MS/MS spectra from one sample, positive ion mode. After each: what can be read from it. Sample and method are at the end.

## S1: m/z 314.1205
VERY STRONG [> 70 %] | 296.1120 [C12H19NNaO6+ loss of H2O],250.1073
STRONG [30–70 %] | 280.0812,278.1020,238.0711,84.0809 [C5H10N+],97.0285 [C5H5O2+],255.0971,165.0547 [C9H9O3+ loss of C3H12NNaO4],136.0757 [C8H10NO+ loss of C4H11NaO6],210.0759 [C10H12NO4+ loss of C2H9NaO3],314.1237 [C12H21NNaO7+ (precursor)],70.0655 [C4H8N+]
MEDIUM [10–30 %] | 212.0916 [C10H14NO4+ loss of C2H7NaO3],122.0712,114.0551 [C5H8NO2+],116.0706 [C5H10NO2+ loss of C7H11NaO5],262.0707,297.1129,252.0863,148.0757 [C9H10NO+ loss of C3H11NaO6],123.0440 [C7H7O2+ loss of C5H14NNaO5],123.0553,131.0578,236.0554,130.0863 [C6H12NO2+ loss of C6H9NaO5],279.1021,237.0865,125.0708,182.0800 [C7H13NNaO3+ loss of C5H8O4],147.0443 [C9H7O2+ loss of C3H14NNaO5],154.0501 [C7H8NO3+ loss of C5H13NaO4],107.0492 [C7H7O+],251.1093,128.0707 [C6H10NO2+ loss of C6H11NaO5],86.0965 [C5H12N+]
Assignment: Composition C12H21NNaO7+; not identified further. This ion alone may not settle the call. Confidence 0.94. Retention time: 0.4 min.

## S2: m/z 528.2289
VERY STRONG [> 70 %] | 246.1337 [C11H20NO5+]
STRONG [30–70 %] | 200.1281 [C10H18NO3+],228.1230 [C11H18NO4+]
MEDIUM [10–30 %] | 264.1444 [C11H22NO6+],218.1393 [C10H20NO4+],70.0655 [C4H8N+],84.0810 [C5H10N+],115.0390 [C5H7O3+],86.0967 [C5H12N+],133.0497 [C5H9O4+],73.0288 [C3H5O2+],97.0285 [C5H5O2+],247.1367,396.1869 [C16H30NO10+ loss of C5H8O4],85.0286 [C4H5O2+]
WEAK [≤ 10 %] | 189.0872,132.1023 [C6H14NO2+],57.0340 [C3H5O+],116.0706 [C5H10NO2+],144.1021 [C7H14NO2+],88.0395 [C3H6NO2+],114.0662,253.0829,128.0706 [C6H10NO2+],130.0864 [C6H12NO2+],86.0602 [C4H8NO+],129.1022,182.0811 [C9H12NO3+],72.0811 [C4H10N+],138.0550 [C7H8NO2+],69.0339 [C4H5O+],182.1176 [C10H16NO2+],126.0551 [C6H8NO2+],110.0715,187.1081,84.0446 [C4H6NO+]
Assignment: Composition C21H38NO14+; not identified further. Confidence 0.90. Retention time: 0.4 min.

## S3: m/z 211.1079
VERY STRONG [> 70 %] | 152.0708 [C8H10NO2+ loss of C2H5NO],211.1075 [C10H15N2O3+ (precursor)]
STRONG [30–70 %] | 121.0649 [C8H9O+ loss of C2H6N2O2]
MEDIUM [10–30 %] | 126.0551 [C6H8NO2+ loss of C4H7NO],84.0810 [C5H10N+ loss of C5H5NO3],87.0442 [C4H7O2+ loss of C6H8N2O],193.0969 [C10H13N2O2+ loss of H2O],166.0860 [C9H12NO2+ loss of CH3NO],194.0807 [C10H12NO3+ loss of NH3],70.0655 [C4H8N+ loss of C6H7NO3],182.0811 [C9H12NO3+ loss of CH3N],134.0601 [C8H8NO+ loss of C2H7NO2],164.0706 [C9H10NO2+ loss of CH5NO],192.0511,120.0809 [C8H10N+ loss of C2H5NO3],140.0709 [C7H10NO2+ loss of C3H5NO],89.0421
WEAK [≤ 10 %] | 110.0601 [C6H8NO+ loss of C4H7NO2],153.0745,189.0068,194.0442,129.1024 [C6H13N2O+ loss of C4H2O2],148.0758 [C9H10NO+ loss of CH5NO2],122.0602 [C7H8NO+ loss of C3H7NO2],166.0496 [C8H8NO3+ loss of C2H7N],86.0966 [C5H12N+ loss of C5H3NO3],136.0757 [C8H10NO+ loss of C2H5NO2],150.0553 [C8H8NO2+ loss of C2H7NO],151.0863 [C8H11N2O+ loss of C2H4O2],165.0545 [C9H9O3+ loss of CH6N2],176.0705 [C10H10NO2+ loss of H2O + NH3],124.0761 [C7H10NO+ loss of C3H5NO2],165.1021 [C9H13N2O+ loss of CH2O2],81.0337 [C5H5O+ loss of C5H10N2O2],82.0653 [C5H8N+ loss of C5H7NO3],167.0813 [C8H11N2O2+ loss of C2H4O]
Assignment: Composition C10H15N2O3+; not identified further. Confidence 0.99. Retention time: 0.5 min.

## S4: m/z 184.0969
VERY STRONG [> 70 %] | 124.0758 [C7H10NO+ loss of C2H4O2],184.0966 [C9H14NO3+ (precursor)],113.9638
STRONG [30–70 %] | 84.0810 [C5H10N+ loss of C4H4O3],139.0865,166.0863 [C9H12NO2+ loss of H2O],86.0966 [C5H12N+ loss of C4H2O3]
MEDIUM [10–30 %] | 131.9743,130.0995,95.0491 [C6H7O+ loss of C3H7NO2],137.0709,159.9695,142.0863 [C7H12NO2+ loss of C2H2O],166.0497,141.9587,165.0662,125.0595 [C7H9O2+ loss of C2H5NO],67.0547 [C5H7+ loss of C4H7NO3],72.9374,121.0648 [C8H9O+ loss of CH5NO2],139.0752 [C8H11O2+ loss of CH3NO]
WEAK [≤ 10 %] | 138.0552 [C7H8NO2+ loss of C2H6O],93.0700 [C7H9+ loss of C2H5NO3],125.0794,113.0597 [C6H9O2+ loss of C3H5NO],120.0807 [C8H10N+ loss of CH2O2 + H2O],84.9599,72.0811 [C4H10N+ loss of C5H4O3],82.0654 [C5H8N+ loss of C4H6O3],70.0655 [C4H8N+ loss of C5H6O3],83.0605,111.0441 [C6H7O2+ loss of C3H7NO],161.1040,167.0697 [C9H11O3+ loss of NH3],134.0964,140.0597
Assignment: Composition C9H14NO3+; not identified further. Confidence 0.92. Retention time: 0.6 min.

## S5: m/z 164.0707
VERY STRONG [> 70 %] | 146.0601 [C9H8NO+ loss of H2O]
MEDIUM [10–30 %] | 139.9821,61.0111,164.0705 [C9H10NO2+ (precursor)],147.0635,75.0266
WEAK [≤ 10 %] | 116.9661,141.9785,80.9452,97.0285,140.9818,128.0494,145.0317,118.0651,69.0339,137.0600,123.0444,63.0070,119.0861,98.9552
Assignment: C9H10NO2+; most likely C9H9NO2 as [M+H]+. No structure assigned. Confidence 0.96. Retention time: 1.3 min.
Structure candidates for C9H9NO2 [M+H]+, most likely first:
- 3-hydroxy-3-methyloxindole, CC1(O)C(=O)Nc2ccccc21 (23%)
- 2-(ethylideneamino)benzoic acid, CC=Nc1ccccc1C(=O)O (3%)
- none of these (74%)

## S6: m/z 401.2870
VERY STRONG [> 70 %] | 401.2872 [C18H37N6O4+ (precursor)],70.0655 [C4H8N+]
STRONG [30–70 %] | 86.0966 [C5H12N+],84.0810 [C5H10N+],136.0757 [C8H10NO+]
MEDIUM [10–30 %] | 225.1713 [C11H21N4O+ loss of C7H16N2O3],72.0812 [C4H10N+],189.0868 [C7H13N2O4+],288.2030 [C12H26N5O3+ loss of C6H11NO],116.0708 [C5H10NO2+],112.0870 [C5H10N3+],183.1491 [C10H19N2O+],157.1088 [C6H13N4O+],86.0601 [C4H8NO+],110.0714 [C5H8N3+],130.0865 [C6H12NO2+],229.1554 [C11H21N2O3+ loss of C7H16N4O],60.0562,271.1762 [C12H23N4O3+ loss of C6H14N2O],193.0970 [C10H13N2O2+]
WEAK [≤ 10 %] | 140.0818 [C6H10N3O+],114.0660 [C4H8N3O+],129.1020 [C6H13N2O+],84.0444 [C4H6NO+],120.0808 [C8H10N+],384.2606 [C18H34N5O4+ loss of NH3],175.1188 [C6H15N4O2+],242.1976 [C11H24N5O+ loss of C7H13NO3],165.0548 [C9H9O3+],156.0766 [C6H10N3O2+],71.0494 [C4H7O+],74.0604 [C3H8NO+],140.0692,182.0808 [C9H12NO3+],115.0867 [C5H11N2O+],88.0758 [C4H10NO+]
Assignment: C18H37N6O4+; most likely C18H36N6O4 as [M+H]+. No structure assigned. Confidence 0.96. Retention time: 1.6 min.

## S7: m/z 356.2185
VERY STRONG [> 70 %] | 356.2182 [C17H30N3O5+ (precursor)]
STRONG [30–70 %] | 110.0713 [C5H8N3+]
MEDIUM [10–30 %] | 310.2119 [C16H28N3O3+ loss of CH2O2],156.0768 [C6H10N3O2+]
WEAK [≤ 10 %] | 95.0604 [C5H7N2+],84.0809 [C5H10N+],112.0869 [C5H10N3+],70.0655 [C4H8N+],86.0964 [C5H12N+],116.0707 [C5H10NO2+],311.2179,72.0811 [C4H10N+],312.2277 [C16H30N3O3+ loss of CO2],83.0605 [C4H7N2+],111.0747,129.1020 [C6H13N2O+],130.0865,136.0755,214.1550,157.0807,84.0446,128.1068,197.1285,81.0700,120.0808,196.1442,113.0708,213.1243,128.0706,67.0547,129.0657,200.1389,102.0549,56.0501,93.0449,224.1405
Assignment: C17H30N3O5+; most likely C17H29N3O5 as [M+H]+. No structure assigned. Confidence 0.84. Retention time: 1.6 min.

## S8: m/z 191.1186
VERY STRONG [> 70 %] | 191.1180 [C11H15N2O+ (precursor)],146.0600 [C9H8NO+ loss of C2H7N]
MEDIUM [10–30 %] | 147.0917 [C9H11N2+ loss of C2H4O]
WEAK [≤ 10 %] | 167.9770,84.0809 [C5H10N+ loss of C6H5NO],139.9820,131.0855 [C10H11+ loss of CH4N2O],133.0649 [C9H9O+ loss of C2H6N2],145.1010,116.9662,105.0702,56.9653,119.0854,91.0544,73.0288,107.0856,86.0965,105.9630,162.0550,145.1174,173.1081,93.0699,83.0493,70.0654,72.0811,149.0599,107.0490,58.0656,67.0546,55.0549,118.0649,69.0341,163.0753,109.1011
Assignment: Composition C11H15N2O+; not identified further. Confidence 0.97. Retention time: 1.7 min.

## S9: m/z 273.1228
VERY STRONG [> 70 %] | 273.1230 [C15H17N2O3+ (precursor)]
MEDIUM [10–30 %] | 255.1125 [C15H15N2O2+ loss of H2O]
WEAK [≤ 10 %] | 237.1022 [C15H13N2O+ loss of 2 H2O],195.0916 [C13H11N2+ loss of C2H6O3],209.1073 [C14H13N2+ loss of CH2O2 + H2O],228.1593,182.0836 [C12H10N2+•],84.0809 [C5H10N+ loss of C10H7NO3],210.1489,225.1022 [C14H13N2O+ loss of CH4O2],70.0654 [C4H8N+],256.1167,86.0965 [C5H12N+ loss of C10H5NO3],151.0755 [C9H11O2+ loss of C6H6N2O],105.0699 [C8H9+ loss of C7H8N2O3],179.0703 [C10H11O3+ loss of C5H6N2],197.0806,91.0542 [C7H7+ loss of C8H10N2O3],211.0864 [C13H11N2O+ loss of C2H6O2],238.1055,72.0810 [C4H10N+],58.0656 [C3H8N+],182.1173,119.0491 [C8H7O+ loss of C7H10N2O2],228.1249,107.0492 [C7H7O+ loss of C8H10N2O2],257.0843,126.0553 [C6H8NO2+ loss of C9H9NO],181.0756 [C12H9N2+ loss of C3H8O3],93.0698 [C7H9+ loss of C8H8N2O3],133.0645 [C9H9O+ loss of C6H8N2O2],210.1118,137.0598 [C8H9O2+ loss of C7H8N2O],196.0954,88.0396 [C3H6NO2+ loss of C12H11NO],207.0915 [C14H11N2+ loss of CH6O3]
Assignment: Composition C15H17N2O3+; not identified further. Confidence 0.99. Retention time: 1.9 min.

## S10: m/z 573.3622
VERY STRONG [> 70 %] | 269.1744 [C15H25O4+]
MEDIUM [10–30 %] | 233.1537 [C15H21O2+],251.1641 [C15H23O3+],270.1778
WEAK [≤ 10 %] | 193.1225 [C12H17O2+],70.0654,215.1430 [C15H19O+],179.1066 [C11H15O2+],86.0965,191.1431 [C13H19O+],84.0808,151.1119 [C10H15O+],205.1589 [C14H21O+],135.0807 [C9H11O+],173.1322 [C13H17+],175.1118 [C12H15O+],72.0810,187.1476,234.1565,133.1015,116.0707,252.1666,129.1019,221.1532,84.0444,95.0858,107.0857,207.1380,81.0701,203.1432,93.0698,147.1159,121.1011,159.1162,189.1271,109.1010
Assignment: Composition C30H53O10+; not identified further. Confidence 0.95. Retention time: 1.9 min.

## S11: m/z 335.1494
VERY STRONG [> 70 %] | 123.0440 [C7H7O2+],175.0753 [C11H11O2+ loss of C7H12O4]
STRONG [30–70 %] | 299.1270 [C18H19O4+ loss of 2 H2O],149.0597 [C9H9O2+ loss of C9H14O4]
MEDIUM [10–30 %] | 163.0753 [C10H11O2+ loss of C8H12O4],137.0596 [C8H9O2+ loss of C10H14O4],193.0858 [C11H13O3+ loss of C7H10O3],176.0788,300.1305
WEAK [≤ 10 %] | 116.0706,124.0473,151.0754 [C9H11O2+ loss of C9H12O4],120.0807,189.0907 [C12H13O2+ loss of C6H10O4],84.0809,125.0596 [C7H9O2+],70.0654,161.0599 [C10H9O2+ loss of C8H14O4],86.0965,133.0647 [C9H9O+],72.0810,192.1020,191.1181,164.0793,81.0700,150.0634,281.1177,105.0696,121.0649,236.1276,104.1069,107.0488,147.0806,95.0491,135.0804,177.0901
Assignment: C18H23O6+; most likely C18H22O6 as [M+H]+. No structure assigned. Confidence 0.95. Retention time: 2.0 min.

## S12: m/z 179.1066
VERY STRONG [> 70 %] | 119.0855 [C9H11+ loss of C2H4O2]
MEDIUM [10–30 %] | 133.1011,91.0542 [C7H7+ loss of C4H8O2],179.1066 [C11H15O2+ (precursor)],161.0961 [C11H13O+ loss of H2O],137.0960 [C9H13O+ loss of C2H2O],120.0888
WEAK [≤ 10 %] | 117.0699 [C9H9+ loss of C2H6O2],105.0699 [C8H9+ loss of C3H6O2],134.1045,119.0493,162.0994,107.0855,92.0575,79.0544,138.0994,143.0856,67.0546
Assignment: Composition C11H15O2+; not identified further. Confidence 1.00. Retention time: 2.3 min.

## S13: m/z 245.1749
VERY STRONG [> 70 %] | 163.1482 [C12H19+ loss of CH6O4]
STRONG [30–70 %] | 209.1536 [C13H21O2+ loss of 2 H2O],107.0855 [C8H11+ loss of C5H14O4]
MEDIUM [10–30 %] | 121.1012,191.1430 [C13H19O+ loss of 3 H2O],227.1639 [C13H23O3+ loss of H2O],153.0910,164.1516,83.0857 [C6H11+ loss of C7H14O4],135.1167 [C10H15+ loss of C3H10O4],93.0699 [C7H9+ loss of C6H16O4],109.1012 [C8H13+ loss of C5H12O4],139.0753,210.1570,95.0855 [C7H11+ loss of C6H14O4]
WEAK [≤ 10 %] | 81.0700 [C6H9+ loss of C7H16O4],125.0597 [C7H9O2+ loss of C6H16O2],69.0702,163.1118 [C11H15O+ loss of C2H10O3],139.1117 [C9H15O+ loss of C4H10O3],173.1325,227.1290,55.0547,57.0704,245.1743 [C13H25O4+ (precursor)],79.0544 [C6H7+ loss of C7H18O4],119.0856,145.1012,108.0888,192.1463,167.1066 [C10H15O2+ loss of C3H10O2],67.0546,86.0966,123.1168 [C9H15+ loss of C4H10O4],122.1043,185.1174 [C10H17O3+ loss of C3H8O]
Assignment: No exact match. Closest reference: 3-hydroxylauric acid, CCCCCCCCCC(O)CC(=O)O ([M+H]+ 217.1798), shifted by +27.9949 (+CO). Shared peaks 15, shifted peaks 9. So [M+H]+ of C13H24O4. Treat the relationship as a lead only. Retention time: 2.4 min.

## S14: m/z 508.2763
VERY STRONG [> 70 %] | 86.0965 [C5H12N+]
MEDIUM [10–30 %] | 120.0808 [C8H10N+],84.0809 [C5H10N+],70.0655 [C4H8N+],212.1029 [C9H14N3O3+],245.1862 [C12H25N2O3+],166.0860 [C9H12NO2+],72.0811 [C4H10N+],110.0712 [C5H8N3+]
WEAK [≤ 10 %] | 184.1081 [C8H14N3O2+],140.0704 [C7H10NO2+],194.0927 [C9H12N3O2+],230.1136 [C9H16N3O4+],129.1023 [C6H13N2O+],116.0705 [C5H10NO2+],185.0917 [C8H13N2O3+],130.0861 [C6H12NO2+],279.1700 [C15H23N2O3+],84.0445 [C4H6NO+],490.2689 [C24H36N5O6+ loss of H2O],156.0767 [C6H10N3O2+],325.1845,87.0998,136.0753 [C8H10NO+],101.0709 [C4H9N2O+],187.1442,83.0606,308.1601,74.0604,280.1664,213.0869,343.1986,147.1132,202.1192,132.1018,168.0770
Assignment: C24H38N5O7+; most likely C24H37N5O7 as [M+H]+. No structure assigned. Confidence 0.98. Retention time: 2.5 min.
Structure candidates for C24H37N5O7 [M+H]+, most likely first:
- CC(C)CC(NC(=O)C(NC(=O)C(N)CCC(N)=O)C(C)O)C(=O)NC(Cc1ccccc1)C(=O)O (in silico) (18%)
- none of these (82%)

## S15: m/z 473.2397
VERY STRONG [> 70 %] | 473.2393 [C24H33N4O6+ (precursor)],114.1026 [C5H12N3+]
STRONG [30–70 %] | 72.0811 [C4H10N+],131.1292 [C5H15N4+],297.1116 [C18H17O4+ loss of C6H16N4O2]
MEDIUM [10–30 %] | 255.1013 [C16H15O3+],86.0965 [C5H12N+],315.1219 [C18H19O5+ loss of C6H14N4O],97.0761 [C5H9N2+],60.0561
WEAK [≤ 10 %] | 84.0809 [C5H10N+],70.0655 [C4H8N+],414.1917 [C23H28NO6+ loss of CH5N3],107.0492 [C7H7O+],325.1068 [C19H17O5+ loss of C5H16N4O],298.1155,456.2134 [C24H30N3O6+ loss of NH3],129.1022 [C6H13N2O+],116.0705 [C5H10NO2+],130.0862 [C6H12NO2+],333.1443 [C17H21N2O5+ loss of C7H12N2O],120.0807 [C8H10N+],115.0867,256.1046,316.1269,115.1064,219.0652,223.0757,123.0438,89.1075,73.0844,84.0446,191.0706,455.2307,132.1328,136.0757
Assignment: C24H33N4O6+; most likely C24H32N4O6 as [M+H]+. No structure assigned. Confidence 0.94. Retention time: 2.6 min.

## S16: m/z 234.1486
VERY STRONG [> 70 %] | 216.1385 [C14H18NO+ loss of H2O]
STRONG [30–70 %] | 201.1147 [C13H15NO+•]
MEDIUM [10–30 %] | 217.1417,202.1181
WEAK [≤ 10 %] | 234.1484 [C14H20NO2+ (precursor)],188.1069 [C12H14NO+ loss of C2H6O],218.1178 [C13H16NO2+ loss of CH4],133.1012,204.1383,173.0834,186.0912,151.1117,81.0700,119.0856,107.0854,84.0810,142.0282,95.0855,93.0700,180.0441,105.0699,109.1010,91.0543,135.0800,67.0546,179.1069,175.0982,121.1011,161.0963,175.1485,219.1213,187.0982,69.0703,161.1326
Assignment: Composition C14H20NO2+; not identified further. Confidence 1.00. Retention time: 2.6 min.

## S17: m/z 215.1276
VERY STRONG [> 70 %] | 133.1012
STRONG [30–70 %] | 151.1118 [C10H15O+ loss of CH2O2 + H2O],109.1012 [C8H13+ loss of C3H6O4],215.1278 [C11H19O4+ (precursor)]
MEDIUM [10–30 %] | 161.0961 [C11H13O+ loss of 3 H2O],91.0542 [C7H7+ loss of C4H12O4],179.1067 [C11H15O2+ loss of 2 H2O],107.0855 [C8H11+ loss of C3H8O4],105.0700 [C8H9+ loss of C3H10O4],134.1046,81.0700 [C6H9+ loss of C5H10O4],67.0546 [C5H7+ loss of C6H12O4]
WEAK [≤ 10 %] | 152.1149,169.1222 [C10H17O2+ loss of CH2O2],93.0699 [C7H9+ loss of C4H10O4],123.1167 [C9H15+ loss of C2H4O4],197.1172 [C11H17O3+ loss of H2O],127.1118 [C8H15O+ loss of C3H4O3],143.0855 [C11H11+ loss of H8O4],69.0702 [C5H9+ loss of C6H10O4],119.0855 [C9H11+ loss of C2H8O4],83.0493 [C5H7O+ loss of C6H12O3],95.0855 [C7H11+ loss of C4H8O4],85.0649,110.1043,180.0441,95.0493,113.0597,180.1104,162.0997,117.0698,83.0856,161.1323,171.0384,55.0549,137.0962
Assignment: Composition C11H19O4+; not identified further. Confidence 1.00. Retention time: 2.7 min.

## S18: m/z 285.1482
VERY STRONG [> 70 %] | 133.0648 [C9H9O+ loss of C9H12O2]
MEDIUM [10–30 %] | 173.0961 [C12H13O+ loss of C6H8O2],147.0804 [C10H11O+ loss of C8H10O2],239.1063 [C16H15O2+ loss of C2H6O],191.1066 [C12H15O2+ loss of C6H6O]
WEAK [≤ 10 %] | 134.0681,121.0648 [C8H9O+ loss of C10H12O2],107.0491 [C7H7O+ loss of C11H14O2],267.1381 [C18H19O2+ loss of H2O],130.0652,145.0648 [C10H9O+ loss of C8H12O2],174.0995,105.0699,240.1096,148.0836,93.0698,135.0804,240.1959,95.0856,84.0809,81.0700,137.0961,119.0853,165.0911,268.1404,154.0863,192.1102,123.0802,69.0702,79.0543,107.0855,95.0490,83.0494,239.0824,243.0876,67.0545
Assignment: Composition C18H21O3+; not identified further. Confidence 1.00. Retention time: 2.7 min.

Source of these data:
Organism: Mus musculus
MS platform: Q Exactive
Study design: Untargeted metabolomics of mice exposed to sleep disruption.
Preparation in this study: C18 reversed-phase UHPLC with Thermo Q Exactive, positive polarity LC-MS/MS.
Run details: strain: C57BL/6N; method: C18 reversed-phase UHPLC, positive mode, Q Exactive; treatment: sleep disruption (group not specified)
Data set: ONR MouseStudy
Tags: Sleep disruption
